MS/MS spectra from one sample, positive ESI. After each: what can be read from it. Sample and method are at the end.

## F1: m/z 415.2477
81.0702 / 16 [C6H9+] | 95.0857 / 14 [C7H11+] | 101.0597 / 13 [C5H9O2+] | 107.0857 / 13 [C8H11+] | 109.1015 / 7 [C8H13+] | 119.0856 / 15 [C9H11+] | 227.1436 / 12 [C16H19O+] | 247.1690 / 6 [C16H23O2+] | 255.1369 / 7 | 273.1479 / 34 [C17H21O3+] | 369.2431 / 16 [C24H33O3+ loss of CH2O2] | 379.2274 / 17 [C25H31O3+ loss of 2 H2O] | 397.2369 / 40 [C25H33O4+ loss of H2O] | 415.2466 / 100 [C25H35O5+ (precursor)]
Call: Ion formula C25H35O5+; adduct and structure open. (p = 0.98). RT = 3.7 min

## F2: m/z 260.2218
69.0703 / 6 [C5H9+] | 81.0702 / 11 [C6H9+] | 83.0858 / 9 [C6H11+] | 95.0856 / 11 [C7H11+] | 109.1014 / 11 [C8H13+] | 123.1170 / 5 [C9H15+] | 133.1011 / 10 [C10H13+] | 189.1647 / 5 [C14H21+ loss of H9NO3] | 215.1429 / 5 | 215.1788 / 5 | 224.2013 / 81 [C14H26NO+ loss of 2 H2O] | 242.2116 / 100 [C14H28NO2+ loss of H2O] | 243.2153 / 9 | 260.2219 / 43 [C14H30NO3+ (precursor)]
Call: C14H30NO3+; most likely C14H29NO3 as [M+H]+. No structure assigned. (p = 0.99). RT = 3.5 min

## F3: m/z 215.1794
55.0547 / 6 [C4H7+] | 69.0702 / 3 | 81.0702 / 4 [C6H9+] | 83.0857 / 32 [C6H11+] | 105.0698 / 10 [C8H9+] | 119.0858 / 7 [C9H11+ loss of C7H12] | 131.0856 / 5 [C10H11+ loss of C6H12] | 133.1012 / 79 [C10H13+ loss of C6H10] | 134.1042 / 5 | 145.1014 / 17 [C11H13+ loss of C5H10] | 147.1169 / 23 [C11H15+ loss of C5H8] | 159.1168 / 26 [C12H15+ loss of C4H8] | 173.1322 / 8 [C13H17+ loss of C3H6] | 215.1796 / 100 [C16H23+ (precursor)]
Call: Ion formula C16H23+; adduct and structure open. (p = 1.00). RT = 3.6 min

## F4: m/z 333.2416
81.0702 / 14 [C6H9+] | 95.0861 / 12 [C7H11+] | 107.0861 / 27 [C8H11+] | 109.1015 / 24 [C8H13+] | 119.0859 / 12 [C9H11+] | 121.1015 / 22 [C9H13+] | 147.1174 / 29 [C11H15+] | 164.1074 / 13 | 269.1909 / 35 [C19H25O+ loss of C2H8O2] | 287.2006 / 14 [C19H27O2+ loss of C2H6O] | 297.2210 / 24 [C21H29O+ loss of 2 H2O] | 315.1974 / 28 | 315.2334 / 47 [C21H31O2+ loss of H2O] | 333.2436 / 100 [C21H33O3+ (precursor)]
Call: Ion formula C21H33O3+; adduct and structure open. (p = 1.00). RT = 3.5 min

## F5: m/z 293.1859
81.0702 / 3 | 83.0858 / 4 [C6H11+] | 108.0809 / 32 [C7H10N+] | 126.0913 / 6 [C7H12NO+] | 150.0915 / 14 [C9H12NO+] | 168.1021 / 100 [C9H14NO2+] | 169.1051 / 4 | 275.1742 / 4
Call: Ion formula C16H25N2O3+; adduct and structure open. (p = 0.98). RT = 3.7 min

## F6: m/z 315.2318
95.0857 / 34 [C7H11+] | 105.0702 / 30 [C8H9+] | 107.0857 / 34 [C8H11+] | 121.1013 / 37 [C9H13+] | 133.0649 / 44 [C9H9O+] | 133.1015 / 31 [C10H13+] | 145.1014 / 38 [C11H13+] | 147.1168 / 30 [C11H15+] | 159.1171 / 29 [C12H15+] | 269.1896 / 88 [C19H25O+ loss of C2H6O] | 279.2099 / 31 [C21H27+ loss of 2 H2O] | 297.1847 / 41 | 297.2215 / 67 [C21H29O+ loss of H2O] | 315.2325 / 100 [C21H31O2+ (precursor)]
Call: Ion formula C21H31O2+; adduct and structure open. (p = 1.00). RT = 3.7 min.
Structure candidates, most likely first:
- Alfaxalone, CC(=O)C1CCC2C3CCC4CC(O)CCC4(C)C3C(=O)CC12C as [M+H-H2O]+: 0.30
- 5beta-pregn-11-ene-3,20-dione, CC(=O)C1CCC2C3CCC4CC(=O)CCC4(C)C3C=CC12C as [M+H]+: 0.16
- CC(=O)C1CCC2C3CC(O)C4CC(O)CCC4(C)C3=CCC12C as [M+H-H2O]+: 0.04
- none of these: 0.50

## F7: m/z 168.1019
84.9598 / 29 | 102.9703 / 5 | 108.0808 / 100 [C7H10N+ loss of C2H4O2] | 109.0842 / 3 | 150.0914 / 5 [C9H12NO+ loss of H2O] | 168.1021 / 17 [C9H14NO2+ (precursor)]
Call: C9H14NO2+; most likely C9H13NO2 as [M+H]+. No structure assigned. (p = 0.99). RT = 3.4 min

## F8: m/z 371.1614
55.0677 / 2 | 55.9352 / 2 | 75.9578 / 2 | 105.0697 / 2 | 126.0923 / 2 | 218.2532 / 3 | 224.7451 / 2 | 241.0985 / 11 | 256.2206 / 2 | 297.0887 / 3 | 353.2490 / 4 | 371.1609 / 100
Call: Unknown. RT = 3.4 min

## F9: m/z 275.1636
95.0859 / 5 [C7H11+] | 97.0651 / 7 [C6H9O+] | 105.0703 / 8 [C8H9+] | 131.0863 / 5 [C10H11+] | 133.1018 / 6 [C10H13+] | 145.1016 / 4 [C11H13+] | 147.0814 / 5 [C10H11O+] | 147.1174 / 19 [C11H15+] | 157.1023 / 4 [C12H13+] | 171.1170 / 5 [C13H15+] | 211.1491 / 8 [C16H19+ loss of CH2O2 + H2O] | 217.1231 / 5 [C14H17O2+ loss of C3H6O] | 229.1597 / 31 [C16H21O+ loss of CH2O2] | 275.1652 / 100 [C17H23O3+ (precursor)]
Call: Ion formula C17H23O3+; adduct and structure open. (p = 1.00). RT = 3.4 min

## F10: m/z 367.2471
81.0702 / 13 [C6H9+] | 105.0700 / 12 [C8H9+] | 107.0855 / 11 [C8H11+] | 145.1018 / 7 [C11H13+] | 147.1169 / 23 [C11H15+] | 157.1019 / 13 [C12H13+] | 159.1177 / 9 [C12H15+] | 171.1169 / 8 [C13H15+] | 197.1328 / 10 [C15H17+] | 295.2067 / 8 [C21H27O+ loss of H8O4] | 313.2167 / 34 [C21H29O2+ loss of 3 H2O] | 331.2271 / 100 [C21H31O3+ loss of 2 H2O] | 332.2290 / 8 | 349.2398 / 27
Call: C21H35O5+; most likely C21H34O5 as [M+H]+. No structure assigned. (p = 0.78). RT = 3.5 min.
Structure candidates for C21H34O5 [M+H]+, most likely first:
- Cortolone, CC12CCC(O)CC1CCC1C2C(=O)CC2(C)C1CCC2(O)C(O)CO: 0.32
- 15(R)-15-methyl Prostaglandin D2, CCCCCC(C)(O)C=CC1C(=O)CC(O)C1CC=CCCCC(=O)O: 0.05
- none of these: 0.63

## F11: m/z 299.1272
105.0700 / 7 [C8H9+] | 107.0492 / 73 [C7H7O+] | 133.0649 / 100 [C9H9O+] | 133.1014 / 7 | 134.0681 / 7 | 145.0647 / 7 [C10H9O+] | 145.1015 / 7 | 147.1167 / 5 | 235.1120 / 7 [C17H15O+ loss of CH2O2 + H2O] | 245.0965 / 6 [C18H13O+ loss of 3 H2O] | 253.1952 / 14 | 263.1070 / 17 [C18H15O2+ loss of 2 H2O] | 281.1159 / 10 | 299.1287 / 8 [C18H19O4+ (precursor)]
Call: C18H18O4, [M+H]+: Enterolactone or an isomer (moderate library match). O=C1OCC(Cc2cccc(O)c2)C1Cc1cccc(O)c1. RT = 3.6 min

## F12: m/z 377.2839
81.0701 / 20 [C6H9+] | 95.0856 / 9 [C7H11+] | 109.1013 / 22 [C8H13+] | 119.0857 / 8 [C9H11+] | 126.0917 / 13 | 145.1016 / 14 [C11H13+] | 157.1015 / 22 [C12H13+] | 195.1172 / 14 [C15H15+] | 209.1326 / 18 [C16H17+] | 223.1485 / 32 [C17H19+] | 237.1640 / 8 [C18H21+] | 251.1793 / 27 [C19H23+] | 359.2728 / 14 [C27H35+ loss of H2O] | 377.2836 / 100 [C27H37O+ (precursor)]
Call: Ion formula C27H37O+; adduct and structure open. (p = 0.92). RT = 3.4 min.
Structure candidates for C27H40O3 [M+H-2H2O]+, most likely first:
- Calcipotriol, C=C1C(=CC=C2CCCC3(C)C2CCC3C(C)C=CC(O)C2CC2)CC(O)CC1O: 0.37
- CC(C=CC(O)C1CC1)C1CCC2C3=CC=C4CC(O)CC(O)C4(C)C3CCC21C: 0.16
- none of these: 0.47

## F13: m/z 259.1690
81.0702 / 16 [C6H9+] | 91.0540 / 9 [C7H7+] | 105.0699 / 15 [C8H9+] | 128.1435 / 10 | 131.0857 / 9 [C10H11+] | 157.1019 / 26 [C12H13+] | 161.0591 / 12 [C10H9O2+ loss of C7H14] | 163.0757 / 15 [C10H11O2+ loss of C7H12] | 186.1042 / 12 [C13H14O+•] | 193.1232 / 11 [C12H17O2+ loss of C5H6] | 201.1272 / 8 [C14H17O+ loss of C3H6O] | 213.1637 / 100 [C16H21+ loss of CH2O2] | 241.1229 / 10 | 259.1696 / 72 [C17H23O2+ (precursor)]
Call: Ion formula C17H23O2+; adduct and structure open. (p = 1.00). RT = 3.7 min

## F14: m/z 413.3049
81.0702 / 33 | 107.0857 / 18 [C8H11+] | 109.1014 / 44 [C8H13+] | 145.1013 / 28 [C11H13+] | 157.1013 / 16 [C12H13+] | 159.1167 / 23 [C12H15+] | 197.1326 / 17 [C15H17+] | 209.1330 / 21 [C16H17+] | 223.1482 / 24 [C17H19+] | 251.1794 / 38 [C19H23+] | 269.1898 / 17 [C19H25O+] | 377.2841 / 57 [C27H37O+ loss of 2 H2O] | 395.2948 / 100 [C27H39O2+ loss of H2O] | 413.3061 / 98 [C27H41O3+ (precursor)]
Call: Level 3: related to the [M+H-2H2O]+ ion of 5beta-Bufol, CC(CCCC(C)(O)CO)C1CCC2C3C(O)CC4CC(O)CCC4(C)C3CC(O)C12C, with -H4 (-4.0313 Da). That gives C27H41O3+. The formula is firmer than the structure. RT = 3.4 min

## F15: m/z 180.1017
56.9653 / 2 | 97.9914 / 1 | 107.0729 / 1 | 110.0965 / 2 [C7H12N+ loss of C3H2O2] | 116.0018 / 1 | 116.9720 / 1 | 120.0808 / 12 [C8H10N+ loss of C2H4O2] | 121.0888 / 8 [C8H11N+•] | 134.0964 / 2 [C9H12N+ loss of CH2O2] | 135.1045 / 1 | 136.1121 / 3 [C9H14N+ loss of CO2] | 138.0914 / 15 [C8H12NO+ loss of C2H2O] | 162.0914 / 6 [C10H12NO+ loss of H2O] | 180.1020 / 100 [C10H14NO2+ (precursor)]
Call: Ion formula C10H14NO2+; adduct and structure open. (p = 0.99). RT = 3.7 min

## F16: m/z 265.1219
107.0493 / 27 [C7H7O+] | 121.0648 / 23 [C8H9O+] | 133.0649 / 100 [C9H9O+] | 171.0803 / 7 [C12H11O+ loss of C6H6O] | 265.1222 / 33 [C18H17O2+ (precursor)]
Call: Ion formula C18H17O2+; adduct and structure open. (p = 1.00). RT = 3.4 min

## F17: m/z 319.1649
124.0759 / 7 [C7H10NO+] | 148.0757 / 95 [C9H10NO+] | 149.0808 / 5 | 166.0864 / 100 [C9H12NO2+] | 167.0903 / 5 | 176.0707 / 5 [C10H10NO2+] | 194.0813 / 63 [C10H12NO3+] | 231.1497 / 4 | 256.0969 / 4 | 259.1450 / 4 | 273.1597 / 26 [C16H21N2O2+ loss of CH2O2] | 301.1539 / 14 [C17H21N2O3+ loss of H2O] | 302.1020 / 3
Call: C17H23N2O4+; most likely C17H22N2O4 as [M+H]+. No structure assigned. (p = 0.96). RT = 3.6 min

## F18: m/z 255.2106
81.0700 / 11 [C6H9+] | 93.0702 / 8 [C7H9+] | 119.0859 / 5 [C9H11+] | 131.0854 / 8 [C10H11+] | 133.1013 / 8 [C10H13+] | 145.1011 / 13 [C11H13+] | 147.1172 / 9 [C11H15+] | 159.1168 / 18 [C12H15+ loss of C7H12] | 161.1326 / 5 [C12H17+ loss of C7H10] | 173.1325 / 10 [C13H17+ loss of C6H10] | 199.1479 / 9 [C15H19+ loss of C4H8] | 213.1649 / 9 [C16H21+ loss of C3H6] | 232.9284 / 11 | 255.2109 / 100 [C19H27+ (precursor)]
Call: Ion formula C19H27+; adduct and structure open. (p = 1.00). RT = 3.5 min.
Structure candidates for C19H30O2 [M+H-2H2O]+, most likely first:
- CC12C=CCC1C1C(O)CC3CC(O)CCC3(C)C1CC2: 0.08
- CC12C=CC3C(CCC4CC(O)CCC43C)C1CCC2O: 0.05
- Cetadiol, CC12CCC3C(CC=C4CC(O)CCC43C)C1CC(O)C2: 0.03
- none of these: 0.84

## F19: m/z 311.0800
68.0498 / 6 | 92.0494 / 6 [C6H6N+] | 108.0444 / 38 [C6H6NO+] | 154.0613 / 4 [C6H8N3O2+] | 155.0689 / 5 | 156.0114 / 67 [C6H6NO2S+] | 156.0769 / 80 [C6H10N3O2+] | 157.0807 / 2 | 173.0584 / 4 | 218.0232 / 11 [C6H8N3O4S+ loss of C6H7N] | 230.0799 / 3 | 245.1032 / 18 [C12H13N4O2+ loss of H2O2S] | 311.0805 / 100 [C12H15N4O4S+ (precursor)]
Call: Putatively Sulfadimethoxine (C12H14N4O4S, [M+H]+): COc1cc(NS(=O)(=O)c2ccc(N)cc2)nc(OC)n1 Could also be Sulfadoxine (COc1ncnc(NS(=O)(=O)c2ccc(N)cc2)c1OC). RT = 3.6 min

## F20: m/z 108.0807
53.0389 / 1 [C4H5+ loss of C3H5N] | 65.0389 / 2 [C5H5+ loss of C2H5N] | 67.0547 / 17 [C5H7+ loss of C2H3N] | 69.9542 / 1 | 70.9353 / 1 | 79.0545 / 9 [C6H7+ loss of CH3N] | 81.0335 / 1 | 81.0701 / 7 [C6H9+ loss of HCN] | 86.0065 / 2 | 91.0543 / 8 [C7H7+ loss of NH3] | 91.9098 / 1 | 93.0575 / 12 [C6H7N+•] | 105.0701 / 4 | 108.0809 / 100 [C7H10N+ (precursor)]
Call: Ion formula C7H10N+; adduct and structure open. (p = 1.00). RT = 3.4 min

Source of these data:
Sample origin: Rattus norvegicus
Instrument: Q Exactive
Preparation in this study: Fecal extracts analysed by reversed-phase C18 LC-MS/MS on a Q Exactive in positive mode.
Sample metadata: material: feces; treatment: prebiotic diet; setting: normal light-dark cycle
Dataset: ONR Primary - Rat - fecal
